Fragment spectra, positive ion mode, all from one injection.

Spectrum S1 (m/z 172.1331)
55.055/5 (C4H7+)
57.071/5 (C4H9+)
59.050/4 (C3H7O+)
67.055/51 (C5H7+)
72.081/7
81.070/7 (C6H9+ (loss of C3H9NO2))
83.086/5 (C6H11+ (loss of C3H7NO2))
86.097/6
95.086/11 (C7H11+ (loss of C2H7NO2))
100.113/57
101.116/5
109.102/100 (C8H13+ (loss of CH5NO2))
110.105/10
111.081/5 (C7H11O+ (loss of C2H7NO))
113.108/12
119.086/6 (C9H11+ (loss of 2 H2O + NH3))
122.019/15
128.144/11
130.967/12
132.004/9
137.096/7 (C9H13O+ (loss of H2O + NH3))
142.147/41
143.150/9
148.977/12
149.941/4
150.014/22
155.107/18 (C9H15O2+ (loss of NH3))
172.133/4 (C9H18NO2+ precursor)
Call: Ion formula C9H18NO2+; adduct and structure open. Observed at 220 s.

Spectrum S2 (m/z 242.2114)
55.055/30 (C4H7+)
57.034/28 (C3H5O+)
67.055/32 (C5H7+)
69.071/64 (C5H9+)
71.050/66 (C4H7O+)
81.071/63 (C6H9+)
83.086/50 (C6H11+)
85.065/18 (C5H9O+)
88.076/70
93.070/27 (C7H9+)
95.086/100 (C7H11+)
97.102/60 (C7H13+)
107.086/25 (C8H11+)
109.102/97 (C8H13+)
111.117/32 (C8H15+)
119.086/19 (C9H11+)
121.101/50
123.117/70 (C9H15+)
125.096/25 (C8H13O+)
133.101/40 (C10H13+)
135.117/20
147.117/26 (C11H15+ (loss of C3H13NO2))
159.969/19
179.179/22 (C13H23+ (loss of CH5NO2))
189.164/64 (C14H21+ (loss of 2 H2O + NH3))
207.174/29 (C14H23O+ (loss of H2O + NH3))
225.185/30
242.211/43 (C14H28NO2+ precursor)
Call: Ion formula C14H28NO2+; adduct and structure open. Observed at 256 s.

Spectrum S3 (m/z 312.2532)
57.071/15 (C4H9+)
67.055/25 (C5H7+)
69.071/14 (C5H9+)
74.097/18
79.055/14 (C6H7+)
81.070/43 (C6H9+)
83.086/14 (C6H11+)
85.065/13 (C5H9O+)
93.070/26 (C7H9+)
95.086/35 (C7H11+)
107.086/23 (C8H11+)
109.101/27 (C8H13+)
119.086/19 (C9H11+)
121.101/28
123.081/13 (C8H11O+)
133.101/14 (C10H13+)
135.117/19 (C10H15+)
137.096/19 (C9H13O+)
147.117/22 (C11H15+)
149.133/14 (C11H17+)
161.132/15 (C12H17+)
165.127/15 (C11H17O+)
182.154/18 (C11H20NO+)
259.206/16 (C18H27O+ (loss of 2 H2O + NH3))
277.216/100 (C18H29O2+ (loss of H2O + NH3))
278.220/20
294.243/23 (C18H32NO2+ (loss of H2O))
295.227/43 (C18H31O3+ (loss of NH3))
Call: Ion formula C18H34NO3+; adduct and structure open. Observed at 254 s.

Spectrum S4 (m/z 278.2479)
57.071/21 (C4H9+)
67.055/59 (C5H7+)
79.055/18 (C6H7+)
80.949/38
81.070/94 (C6H9+)
93.070/30 (C7H9+)
95.086/100 (C7H11+)
107.086/37 (C8H11+)
109.102/64 (C8H13+)
119.086/27 (C9H11+)
121.101/58
123.081/27 (C8H11O+)
123.117/20 (C9H15+)
135.117/33 (C10H15+)
137.133/21 (C10H17+)
145.101/24 (C11H13+)
147.117/25 (C11H15+)
149.023/41
149.132/19 (C11H17+)
159.117/17
161.133/19 (C12H17+)
163.148/20 (C12H19+)
177.164/18 (C13H21+)
216.141/19
219.057/96
243.211/32 (C18H27+ (loss of H2O + NH3))
261.221/54 (C18H29O+ (loss of NH3))
278.248/32 (C18H32NO+ precursor)
Call: Ion formula C18H32NO+; adduct and structure open. Observed at 240 s.

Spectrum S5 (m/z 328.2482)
67.055/34 (C5H7+)
71.086/17 (C5H11+)
81.070/18 (C6H9+)
83.086/9 (C6H11+)
93.070/16 (C7H9+)
95.086/21 (C7H11+)
99.081/13 (C6H11O+)
107.086/12 (C8H11+)
109.102/73 (C8H13+)
119.086/15 (C9H11+)
133.101/9 (C10H13+)
135.117/9 (C10H15+)
137.096/13 (C9H13O+)
149.133/14 (C11H17+)
151.112/20 (C10H15O+)
155.107/74 (C9H15O2+)
159.117/13 (C12H15+)
165.127/9 (C11H17O+)
172.133/100 (C9H18NO2+)
173.117/75 (C9H17O3+)
177.127/16 (C12H17O+)
193.122/9
195.138/10 (C12H19O2+)
212.165/16 (C12H22NO2+)
249.185/11 (C16H25O2+ (loss of C2H9NO2))
275.201/20 (C18H27O2+ (loss of 2 H2O + NH3))
292.227/33
293.211/25
Call: Ion formula C18H34NO4+; adduct and structure open. Observed at 224 s.

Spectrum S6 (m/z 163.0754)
79.055/2
81.070/3
82.014/2
89.060/2
91.055/2
93.070/2
95.050/3
95.086/4
100.025/16
105.034/100 (C7H5O+ (loss of C3H6O))
106.037/7
107.049/7 (C7H7O+ (loss of C3H4O))
107.086/4
116.966/3
118.035/2
121.101/5
123.080/2
135.081/3
139.982/6
140.030/6
145.065/2
147.080/3
163.075/31 (C10H11O2+ precursor)
Call: Ion formula C10H11O2+; adduct and structure open. May be an in-source fragment. Observed at 226 s.

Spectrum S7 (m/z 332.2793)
57.071/69 (C4H9+)
67.055/65 (C5H7+)
69.071/32 (C5H9+)
71.086/25 (C5H11+)
81.070/100 (C6H9+)
85.065/22 (C5H9O+)
93.070/34 (C7H9+)
95.086/70 (C7H11+)
107.086/32 (C8H11+)
109.101/76 (C8H13+)
121.101/48
123.117/36 (C9H15+)
127.112/24 (C8H15O+)
133.101/24 (C10H13+)
135.117/39 (C10H15+)
139.112/26 (C9H15O+)
141.127/22 (C9H17O+)
155.107/32 (C9H15O2+)
169.122/22 (C10H17O2+)
172.133/58 (C9H18NO2+)
173.117/32 (C9H17O3+)
186.149/23 (C10H20NO2+)
187.133/23 (C10H19O3+)
243.211/28 (C18H27+ (loss of H11NO4))
261.221/47 (C18H29O+ (loss of H9NO3))
279.232/92
280.235/21
296.258/35
Call: Ion formula C18H38NO4+; adduct and structure open. Observed at 237 s.

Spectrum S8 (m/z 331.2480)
57.071/18 (C4H9+)
67.055/19 (C5H7+)
69.071/12 (C5H9+)
74.097/10
79.055/9 (C6H7+)
81.070/39 (C6H9+)
83.086/11 (C6H11+)
93.070/12 (C7H9+)
95.086/32 (C7H11+)
97.065/9 (C6H9O+)
97.102/9 (C7H13+)
105.034/11 (C7H5O+)
107.086/14 (C8H11+)
109.102/30 (C8H13+)
121.101/19
123.117/13 (C9H15+)
125.096/13 (C8H13O+)
127.112/13 (C8H15O+)
135.117/11 (C10H15+)
139.112/10 (C9H15O+)
149.060/100 (C9H9O2+)
149.133/10 (C11H17+)
155.107/9 (C9H15O2+)
251.200/24 (C16H27O2+ (loss of C2H8O3))
261.221/10
268.227/31
279.232/28
295.227/8 (C18H31O3+ (loss of 2 H2O))
Call: Ion formula C18H35O5+; adduct and structure open. Observed at 259 s.

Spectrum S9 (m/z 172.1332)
57.071/4 (C4H9+)
67.055/55 (C5H7+)
69.071/6 (C5H9+)
71.050/4 (C4H7O+)
72.081/6
81.071/5 (C6H9+ (loss of C3H9NO2))
83.086/8 (C6H11+ (loss of C3H7NO2))
86.097/7
91.055/4 (C7H7+ (loss of C2H11NO2))
95.086/9 (C7H11+ (loss of C2H7NO2))
100.112/60
101.116/7
109.102/100 (C8H13+ (loss of CH5NO2))
110.105/11
111.081/4 (C7H11O+ (loss of C2H7NO))
113.108/12
119.086/9 (C9H11+ (loss of 2 H2O + NH3))
122.019/12
128.144/11
130.966/11
132.004/8
137.096/7 (C9H13O+ (loss of H2O + NH3))
142.146/40
143.150/8
148.977/13
149.940/6
150.014/21
155.107/20 (C9H15O2+ (loss of NH3))
Call: Ion formula C9H18NO2+; adduct and structure open. Observed at 231 s.

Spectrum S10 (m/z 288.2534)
56.050/11
57.071/13 (C4H9+)
58.066/12
60.045/4
67.055/5 (C5H7+)
69.071/8 (C5H9+)
71.086/9 (C5H11+)
74.061/19
74.097/6
81.071/11 (C6H9+)
83.086/8 (C6H11+)
85.102/4 (C6H13+)
86.060/6
88.076/15
90.977/21
95.086/16 (C7H11+)
109.102/7 (C8H13+)
118.086/10
121.102/7
122.081/17
123.117/6 (C9H15+)
217.195/4 (C16H25+ (loss of H9NO3))
220.935/6
242.211/6 (C14H28NO2+ (loss of C2H6O))
242.248/100 (C15H32NO+ (loss of CH2O2))
243.195/8 (C14H27O3+ (loss of C2H7N))
253.180/4
272.258/7
Call: Ion formula C16H34NO3+; adduct and structure open. Observed at 255 s.

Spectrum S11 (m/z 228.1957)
55.055/17 (C4H7+)
67.055/26 (C5H7+)
69.071/20 (C5H9+)
81.070/40 (C6H9+)
83.086/39 (C6H11+)
93.070/12 (C7H9+)
95.086/100 (C7H11+)
96.089/9
97.065/11 (C6H9O+)
97.102/29 (C7H13+)
107.086/8 (C8H11+)
109.102/60 (C8H13+)
110.105/7
111.081/10 (C7H11O+)
119.086/19 (C9H11+)
123.117/8 (C9H15+)
133.101/21 (C10H13+ (loss of C3H13NO2))
135.117/7 (C10H15+ (loss of C3H11NO2))
137.096/8
147.117/13 (C11H15+ (loss of C2H11NO2))
149.133/7 (C11H17+ (loss of C2H9NO2))
151.148/8 (C11H19+ (loss of C2H7NO2))
175.148/66 (C13H19+ (loss of 2 H2O + NH3))
176.151/9
193.159/24 (C13H21O+ (loss of H2O + NH3))
211.169/7 (C13H23O2+ (loss of NH3))
212.065/11
228.196/13 (C13H26NO2+ precursor)
Call: Ion formula C13H26NO2+; adduct and structure open. Observed at 236 s.

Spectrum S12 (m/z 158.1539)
55.935/2
57.071/7 (C4H9+)
72.081/4 (C4H10N+ (loss of C5H10O))
72.938/1
78.998/2
90.948/1
90.977/1
95.086/2 (C7H11+ (loss of C2H9NO))
97.008/4
98.097/2 (C6H12N+ (loss of C3H8O))
102.092/33 (C5H12NO+ (loss of C4H8))
103.095/2
106.992/9
107.951/1
113.964/2
114.972/1
116.107/1
125.003/9
128.951/3
131.974/1
135.945/2
141.139/1
146.961/1
158.154/100 (C9H20NO+ precursor)
Call: Ion formula C9H20NO+; adduct and structure open. Observed at 233 s.

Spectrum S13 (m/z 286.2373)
55.055/19 (C4H7+)
67.055/27 (C5H7+)
69.071/39 (C5H9+)
74.097/19
81.070/46 (C6H9+)
83.086/35 (C6H11+)
93.070/23 (C7H9+)
95.086/58 (C7H11+)
97.065/39 (C6H9O+)
107.086/31 (C8H11+)
109.102/100 (C8H13+)
111.081/29 (C7H11O+)
115.076/33 (C6H11O2+)
119.086/23 (C9H11+)
121.101/32
123.080/21 (C8H11O+)
123.117/26 (C9H15+)
133.101/28 (C10H13+)
149.133/77 (C11H17+)
189.164/58 (C14H21+ (loss of C2H11NO3))
207.174/45 (C14H23O+ (loss of C2H9NO2))
217.159/32
224.201/49 (C14H26NO+ (loss of C2H6O2))
225.185/20 (C14H25O2+ (loss of C2H7NO))
235.169/29
251.200/24 (C16H27O2+ (loss of H2O + NH3))
253.180/28
271.190/19
Call: Ion formula C16H32NO3+; adduct and structure open. Observed at 233 s.

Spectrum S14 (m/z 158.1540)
55.935/5
57.071/8 (C4H9+)
69.071/1
70.066/1
72.081/4 (C4H10N+ (loss of C5H10O))
72.938/1
78.998/3
88.969/1
90.948/1
90.977/1
95.086/2 (C7H11+ (loss of C2H9NO))
97.008/6
98.097/2 (C6H12N+ (loss of C3H8O))
102.092/35 (C5H12NO+ (loss of C4H8))
103.095/2
106.992/15
107.951/1
113.964/3
114.972/1
116.107/1
125.003/15
125.961/1
128.951/5
131.974/1
135.945/3
146.961/2
153.956/1
158.154/100 (C9H20NO+ precursor)
Call: Ion formula C9H20NO+; adduct and structure open. Observed at 222 s.

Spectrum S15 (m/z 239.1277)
57.034/5 (C3H5O+)
57.071/6 (C4H9+)
59.050/75 (C3H7O+)
69.071/10 (C5H9+)
81.070/9 (C6H9+)
83.086/9 (C6H11+)
85.102/6 (C6H13+)
93.070/5 (C7H9+)
95.050/4 (C6H7O+)
95.086/8 (C7H11+)
97.102/7 (C7H13+)
105.034/100 (C7H5O+)
106.037/11
107.086/6 (C8H11+)
109.102/7 (C8H13+)
111.117/5 (C8H15+)
119.086/5 (C9H11+)
121.101/8
123.081/20 (C8H11O+)
133.101/5 (C10H13+)
145.101/5 (C11H13+ (loss of C2H6O4))
147.117/6 (C11H15+ (loss of C2H4O4))
161.132/5 (C12H17+ (loss of CH2O4))
163.075/98 (C10H11O2+ (loss of C3H8O2))
163.112/8 (C11H15O+ (loss of C2H4O3))
164.079/14
198.222/12
221.153/5
Call: Ion C13H19O4+, likely [M+H]+ of C13H18O4; structure open. Observed at 229 s.
Chance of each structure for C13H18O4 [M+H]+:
  2-[2-(2-methoxyethoxy)ethoxy]-1-phenylethanone, COCCOCCOCC(=O)c1ccccc1 (14%)
  1-(2-hydroxypropoxy)propan-2-yl benzoate, CC(O)COCC(C)OC(=O)c1ccccc1 (9%)
  none of these (77%)

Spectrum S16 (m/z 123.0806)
56.966/24
70.013/26
79.018/100 (C5H3O+ (loss of C3H8))
80.035/3
81.015/3
81.070/5 (C6H9+ (loss of C2H2O))
88.024/46
95.050/3
100.025/4
123.081/17 (C8H11O+ precursor)
Call: Ion C8H11O+, likely [M+H]+ of C8H10O; structure open. Observed at 218 s.

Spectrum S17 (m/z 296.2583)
57.071/19 (C4H9+)
67.055/51 (C5H7+)
69.071/31 (C5H9+)
71.086/25 (C5H11+)
79.055/16 (C6H7+)
81.070/85 (C6H9+)
83.086/19 (C6H11+)
85.102/29 (C6H13+)
93.070/31 (C7H9+)
95.086/90 (C7H11+)
97.102/14 (C7H13+)
99.081/18 (C6H11O+)
107.086/29 (C8H11+)
109.102/55 (C8H13+)
113.096/20 (C7H13O+)
119.086/14 (C9H11+)
121.101/36
123.117/29 (C9H15+)
133.101/26 (C10H13+)
135.117/28 (C10H15+)
137.133/15 (C10H17+)
147.117/20 (C11H15+)
149.133/19 (C11H17+)
243.211/17 (C18H27+ (loss of 2 H2O + NH3))
261.221/29 (C18H29O+ (loss of H2O + NH3))
279.232/100 (C18H31O2+ (loss of NH3))
280.235/22
296.258/27 (C18H34NO2+ precursor)
Call: Ion formula C18H34NO2+; adduct and structure open. Observed at 258 s.

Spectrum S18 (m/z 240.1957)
55.055/41 (C4H7+)
57.071/42 (C4H9+)
60.045/38
67.055/33 (C5H7+)
69.071/82 (C5H9+)
71.050/39 (C4H7O+)
81.070/64 (C6H9+)
83.086/67 (C6H11+)
93.070/44 (C7H9+)
95.086/100 (C7H11+)
97.102/50 (C7H13+)
107.086/50 (C8H11+)
109.102/59 (C8H13+)
111.117/42 (C8H15+)
113.060/44 (C6H9O2+)
119.086/32 (C9H11+)
121.101/90
123.081/44 (C8H11O+)
123.117/40 (C9H15+)
125.096/27 (C8H13O+)
135.117/54 (C10H15+)
147.117/34 (C11H15+ (loss of C3H11NO2))
159.969/46
187.148/50 (C14H19+ (loss of 2 H2O + NH3))
198.222/52
205.159/25 (C14H21O+ (loss of H2O + NH3))
223.169/88 (C14H23O2+ (loss of NH3))
240.196/32 (C14H26NO2+ precursor)
Call: Ion formula C14H26NO2+; adduct and structure open. Observed at 239 s.

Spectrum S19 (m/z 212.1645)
55.055/10 (C4H7+)
67.055/58 (C5H7+)
69.071/26 (C5H9+)
79.055/20 (C6H7+)
81.070/100 (C6H9+)
83.086/30 (C6H11+)
85.065/18 (C5H9O+)
91.055/13 (C7H7+)
93.070/55 (C7H9+)
95.086/90 (C7H11+)
97.065/24 (C6H9O+)
99.081/11 (C6H11O+)
107.086/30 (C8H11+)
109.102/19 (C8H13+)
111.081/12 (C7H11O+)
117.070/11 (C9H9+ (loss of C3H13NO2))
119.086/14 (C9H11+ (loss of C3H11NO2))
121.101/25
131.086/11 (C10H11+ (loss of C2H11NO2))
133.101/28 (C10H13+ (loss of C2H9NO2))
135.117/30 (C10H15+ (loss of C2H7NO2))
149.133/67 (C11H17+ (loss of CH5NO2))
159.117/32 (C12H15+ (loss of 2 H2O + NH3))
161.132/45
177.127/16 (C12H17O+ (loss of H2O + NH3))
179.143/21
195.138/28 (C12H19O2+ (loss of NH3))
212.165/10 (C12H22NO2+ precursor)
Call: Ion formula C12H22NO2+; adduct and structure open. Observed at 219 s.

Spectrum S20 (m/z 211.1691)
55.055/29 (C4H7+)
67.055/31 (C5H7+)
69.071/37 (C5H9+)
71.050/19 (C4H7O+)
81.070/69 (C6H9+)
83.086/65 (C6H11+)
88.076/16
88.953/17
93.070/37 (C7H9+)
95.086/100 (C7H11+)
97.065/22 (C6H9O+)
97.102/26 (C7H13+)
105.034/37
107.086/41 (C8H11+)
109.102/51 (C8H13+)
111.081/28 (C7H11O+)
119.086/35
121.101/33
123.081/20 (C8H11O+ (loss of C5H12O))
133.101/42 (C10H13+ (loss of C3H10O2))
135.117/32 (C10H15+ (loss of C3H8O2))
137.096/20 (C9H13O+ (loss of C4H10O))
141.139/26
149.060/66
149.132/40 (C11H17+ (loss of C2H6O2))
175.148/42 (C13H19+ (loss of 2 H2O))
177.164/26
193.158/26 (C13H21O+ (loss of H2O))
Call: Ion formula C13H23O2+; adduct and structure open. Observed at 239 s.

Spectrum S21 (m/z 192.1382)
72.045/3
100.076/7 (C5H10NO+ (loss of C7H8))
109.065/3
119.049/100 (C8H7O+ (loss of C4H11N))
120.053/9
128.019/7
192.138/80 (C12H18NO+ precursor)
Call: Ion formula C12H18NO+; adduct and structure open. Observed at 233 s.

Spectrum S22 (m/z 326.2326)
67.055/47 (C5H7+)
71.086/40 (C5H11+)
81.070/70 (C6H9+)
93.070/44 (C7H9+)
95.086/72 (C7H11+)
107.086/39 (C8H11+)
109.102/66 (C8H13+)
119.086/34 (C9H11+)
121.101/46
123.081/63 (C8H11O+)
125.096/35 (C8H13O+)
133.101/43 (C10H13+)
135.081/45 (C9H11O+)
135.117/35 (C10H15+)
137.096/36 (C9H13O+)
145.101/34 (C11H13+)
149.096/51 (C10H13O+)
151.112/47 (C10H15O+)
175.112/58 (C12H15O+)
193.122/34 (C12H17O2+)
245.190/34 (C17H25O+ (loss of CH7NO3))
263.201/38 (C17H27O2+ (loss of CH5NO2))
273.185/100 (C18H25O2+ (loss of 2 H2O + NH3))
275.201/35
290.211/66 (C18H28NO2+ (loss of 2 H2O))
291.195/100 (C18H27O3+ (loss of H2O + NH3))
292.227/42
308.221/34
Call: Ion formula C18H32NO4+; adduct and structure open. Observed at 241 s.

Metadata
Acquired on: Q Exactive
Study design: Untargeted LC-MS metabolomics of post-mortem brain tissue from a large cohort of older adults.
Run type: blank
Data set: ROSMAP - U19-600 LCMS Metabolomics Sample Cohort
Tags: brain
Repository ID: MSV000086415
